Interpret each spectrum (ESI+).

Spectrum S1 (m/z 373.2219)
135.1165 100% (C10H15+); 177.1272 49% (C12H17O+ (loss of C7H16O6)); 179.0699 42% (C10H11O3+ (loss of C9H22O4)); 213.1470 41%; 109.1006 38% (C8H13+); 147.0435 35% (C9H7O2+); 159.1165 34% (C12H15+); 175.1500 31%; 193.1597 31% (C13H21O+ (loss of C6H12O6)); 195.1395 29%; 161.0593 29% (C10H9O2+); 133.1021 26% (C10H13+); 149.1330 25% (C11H17+); 211.1702 24% (C13H23O2+ (loss of C6H10O5))
Which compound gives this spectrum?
Likely formula C19H32O7 ([M+H]+, ion C19H33O7+). tR 245 s.

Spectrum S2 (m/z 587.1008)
587.1008 100% (precursor); 339.0478 43% (C16H12NaO7+); 338.0403 33% (C16H11NaO7+•); 543.1120 31% (C24H24NaO13+ (loss of CO2)); 271.0429 22% (C9H12NaO8+); 501.1033 17% (C24H21O12+ (loss of CH3NaO3)); 317.0655 16% (C16H13O7+); 558.0142 11%; 161.0615 9%; 544.1158 8%; 227.0527 8% (C8H12NaO6+); 340.0485 5%; 313.1634 5%; 391.0305 4% (C17H11O11+ (loss of C8H13NaO4))
Best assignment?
Ion formula C25H24NaO15+; adduct and structure open. tR 253 s.

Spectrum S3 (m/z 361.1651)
167.0701 100% (C9H11O3+ (loss of C11H14O3)); 181.0857 54% (C10H13O3+ (loss of C10H12O3)); 189.0903 36% (C12H13O2+ (loss of C8H12O4)); 137.0597 34%; 283.0952 33% (C17H15O4+ (loss of C3H10O2)); 157.0627 29%; 161.0616 25%; 163.0762 24% (C10H11O2+ (loss of C10H14O4)); 223.0738 24%; 161.0959 24% (C11H13O+); 285.1114 21% (C17H17O4+ (loss of C3H8O2)); 225.0930 20%; 255.1016 18% (C16H15O3+ (loss of C4H10O3)); 149.0587 17%
Annotation?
Ion formula C20H25O6+; adduct and structure open. tR 261 s.

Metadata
Source given for the study: Homo sapiens
Instrument: maXis
Extract: ethanol
Method: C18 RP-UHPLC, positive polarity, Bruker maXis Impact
Material: pear.A
Title: CIAO C18-LC-MS/MS Positive Polarity
Tags: fecal, plasma, food
